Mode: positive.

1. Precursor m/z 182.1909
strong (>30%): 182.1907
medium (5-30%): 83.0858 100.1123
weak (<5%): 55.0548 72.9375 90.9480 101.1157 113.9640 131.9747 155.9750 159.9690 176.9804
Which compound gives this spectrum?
The ion is C12H24N+. Likely class: Organonitrogen compounds. Elutes at 178 s.

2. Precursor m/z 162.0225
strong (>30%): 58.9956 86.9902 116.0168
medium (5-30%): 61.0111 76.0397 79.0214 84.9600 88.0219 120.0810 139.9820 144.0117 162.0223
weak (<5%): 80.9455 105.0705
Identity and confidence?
The ion is C5H8NO3S+. Elutes at 168 s.

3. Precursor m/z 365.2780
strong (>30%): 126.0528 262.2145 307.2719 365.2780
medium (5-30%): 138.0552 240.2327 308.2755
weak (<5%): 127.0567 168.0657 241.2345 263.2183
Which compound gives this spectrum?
[M+Na]+ of C19H38N2O3: Lauramidopropyl betaine, CCCCCCCCCCCC(=O)NCCC[N+](C)(C)CC(=O)[O-], or an isomer much like it. Likely class: Carboxylic acids and derivatives. Elutes at 294 s.
Chance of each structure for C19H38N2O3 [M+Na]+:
Lauramidopropyl betaine, CCCCCCCCCCCC(=O)NCCC[N+](C)(C)CC(=O)[O-], p=93%
something else, p=7%

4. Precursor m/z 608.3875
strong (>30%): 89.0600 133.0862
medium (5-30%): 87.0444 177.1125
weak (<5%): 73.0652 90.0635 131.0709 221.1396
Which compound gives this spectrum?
[M+NH4]+ of C26H54O14. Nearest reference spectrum HO-PEG13-OH, OCCOCCOCCOCCOCCOCCOCCOCCOCCOCCOCCOCCOCCO; the fit is partial, so an isomer is as likely. Elutes at 183 s.

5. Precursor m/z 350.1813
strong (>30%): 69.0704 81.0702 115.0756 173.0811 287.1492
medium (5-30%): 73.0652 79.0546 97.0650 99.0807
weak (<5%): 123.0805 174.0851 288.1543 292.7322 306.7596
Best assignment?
Likely formula C15H24O8 ([M+NH4]+, ion C15H28NO8+). Elutes at 296 s.

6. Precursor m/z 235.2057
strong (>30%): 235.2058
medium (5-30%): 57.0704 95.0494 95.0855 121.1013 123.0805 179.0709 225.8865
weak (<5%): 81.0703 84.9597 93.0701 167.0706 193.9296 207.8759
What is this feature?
The ion is C16H27O+. Elutes at 329 s.

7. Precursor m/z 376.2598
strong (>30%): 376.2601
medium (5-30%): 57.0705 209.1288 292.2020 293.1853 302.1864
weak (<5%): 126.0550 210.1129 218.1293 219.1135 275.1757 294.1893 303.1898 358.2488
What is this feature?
The ion is C21H34N3O3+. Elutes at 321 s.

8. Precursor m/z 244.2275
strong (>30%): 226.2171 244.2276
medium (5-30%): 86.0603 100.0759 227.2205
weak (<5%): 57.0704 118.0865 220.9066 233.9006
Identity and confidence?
Likely formula C14H29NO2 ([M+H]+, ion C14H30NO2+). Elutes at 263 s.

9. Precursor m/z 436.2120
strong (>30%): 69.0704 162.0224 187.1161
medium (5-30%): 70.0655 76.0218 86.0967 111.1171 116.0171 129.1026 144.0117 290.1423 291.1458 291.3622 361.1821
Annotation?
Likely formula C18H33N3O7S ([M+H]+, ion C18H34N3O7S+). Elutes at 193 s.
Chance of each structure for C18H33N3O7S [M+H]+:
NC(CCC(=O)NC(CSCCCCCCCCO)C(=O)NCC(=O)O)C(=O)O (in silico), p=9%
CCCCCC(CCO)SCC(NC(=O)CCC(N)C(=O)O)C(=O)NCC(=O)O (in silico), p=6%
something else, p=85%

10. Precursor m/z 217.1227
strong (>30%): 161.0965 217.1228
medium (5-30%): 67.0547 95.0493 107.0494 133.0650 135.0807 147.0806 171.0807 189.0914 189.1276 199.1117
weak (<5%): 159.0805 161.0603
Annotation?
The ion is C14H17O2+. Elutes at 326 s.

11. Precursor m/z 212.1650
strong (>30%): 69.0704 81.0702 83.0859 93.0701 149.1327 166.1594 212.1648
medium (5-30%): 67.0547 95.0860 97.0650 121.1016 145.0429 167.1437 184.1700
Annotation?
Level 3: related to the [M+H-H2O]+ ion of Dodecanedioic acid, O=C(O)CCCCCCCCCCC(=O)O, with +HN -O (-0.9840 Da). Ion formula C12H22NO2+. Treat the relationship as a lead only. Elutes at 232 s.

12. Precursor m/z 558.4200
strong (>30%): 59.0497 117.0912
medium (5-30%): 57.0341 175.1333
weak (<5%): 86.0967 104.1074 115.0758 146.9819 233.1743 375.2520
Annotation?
Best structure, with high confidence: PPG (9), CC(O)COC(C)COC(C)COC(C)COC(C)COC(C)COC(C)COC(C)COC(C)CO (C27H56O10, [M+NH4]+). Elutes at 295 s.
Chance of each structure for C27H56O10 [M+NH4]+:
PPG (9), CC(O)COC(C)COC(C)COC(C)COC(C)COC(C)COC(C)COC(C)COC(C)CO, p=97%
something else, p=3%

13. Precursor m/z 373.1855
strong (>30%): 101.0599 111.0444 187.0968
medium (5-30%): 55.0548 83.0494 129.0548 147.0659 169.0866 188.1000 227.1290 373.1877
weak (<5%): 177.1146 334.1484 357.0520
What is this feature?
The ion is C18H29O8+. Elutes at 242 s.

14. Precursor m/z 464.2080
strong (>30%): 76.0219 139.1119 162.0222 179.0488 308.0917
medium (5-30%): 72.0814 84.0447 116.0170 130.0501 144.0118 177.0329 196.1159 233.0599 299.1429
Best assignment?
[M+H]+ of C19H33N3O8S. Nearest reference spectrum 4-hydroxynonenal glutathione, CCCCCC(O)C(CC=O)SCC(NC(=O)CCC(N)C(=O)O)C(=O)NCC(=O)O; the fit is partial, so an isomer is as likely. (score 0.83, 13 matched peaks). Elutes at 173 s.

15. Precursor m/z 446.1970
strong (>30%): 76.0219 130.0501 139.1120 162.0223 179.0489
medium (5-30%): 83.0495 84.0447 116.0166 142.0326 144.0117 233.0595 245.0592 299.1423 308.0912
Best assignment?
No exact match. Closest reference: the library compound, CC(C)=CCCC(C)=CCNC(CCC(=O)NC(CS)C(=O)NCC(=O)O)C(=O)O ([M+H]+ 444.2163), shifted by +1.9793 (+O -CH2). Likely C19H31N3O7S, observed as [M+H]+. The link is tentative. Elutes at 174 s.

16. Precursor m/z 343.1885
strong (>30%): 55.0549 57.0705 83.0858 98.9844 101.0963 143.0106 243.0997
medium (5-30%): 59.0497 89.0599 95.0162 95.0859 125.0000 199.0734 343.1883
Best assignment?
Likely formula C14H31O7P ([M+H]+, ion C14H32O7P+). Elutes at 283 s.
Chance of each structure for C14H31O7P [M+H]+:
bis(2-butoxyethyl) 2-hydroxyethyl phosphate, CCCCOCCOP(=O)(OCCO)OCCOCCCC, p=30%
CCCCOCCOCCOP(=O)(O)OCCOCCCC (in silico), p=11%
something else, p=59%

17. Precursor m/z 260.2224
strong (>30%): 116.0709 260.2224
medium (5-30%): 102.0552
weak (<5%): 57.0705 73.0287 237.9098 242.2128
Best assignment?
Likely formula C14H29NO3 ([M+H]+, ion C14H30NO3+). Elutes at 265 s.

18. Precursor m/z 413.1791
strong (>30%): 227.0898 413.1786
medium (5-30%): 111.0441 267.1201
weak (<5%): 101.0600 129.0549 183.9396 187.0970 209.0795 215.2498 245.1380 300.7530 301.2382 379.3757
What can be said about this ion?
Likely formula C18H30O9 ([M+Na]+, ion C18H30NaO9+). Elutes at 239 s.

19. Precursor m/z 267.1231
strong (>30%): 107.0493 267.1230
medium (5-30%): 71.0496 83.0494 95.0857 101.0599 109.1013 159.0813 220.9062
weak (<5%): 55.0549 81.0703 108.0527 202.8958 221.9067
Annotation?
The ion is C14H19O5+. Elutes at 319 s.

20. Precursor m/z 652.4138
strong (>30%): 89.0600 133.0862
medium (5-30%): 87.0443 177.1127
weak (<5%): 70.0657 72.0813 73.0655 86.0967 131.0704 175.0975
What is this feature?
C28H58O15, [M+NH4]+: HO-PEG14-OH or an isomer (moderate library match). OCCOCCOCCOCCOCCOCCOCCOCCOCCOCCOCCOCCOCCOCCO. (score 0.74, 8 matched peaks). Elutes at 188 s.

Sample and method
Species: Mus musculus
Acquired on: Q Exactive
Study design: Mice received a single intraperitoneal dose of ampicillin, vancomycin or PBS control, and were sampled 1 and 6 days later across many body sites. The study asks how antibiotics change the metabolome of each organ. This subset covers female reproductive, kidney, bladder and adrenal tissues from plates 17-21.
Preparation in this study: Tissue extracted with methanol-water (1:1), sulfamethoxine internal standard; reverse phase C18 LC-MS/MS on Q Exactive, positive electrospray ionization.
Sample metadata: sex: female; extract: methanol-water (1:1); material: vagina; method: C18 reverse phase, positive ESI, Q Exactive
Title: ABX 3D Mouse Plates 17-21
Repository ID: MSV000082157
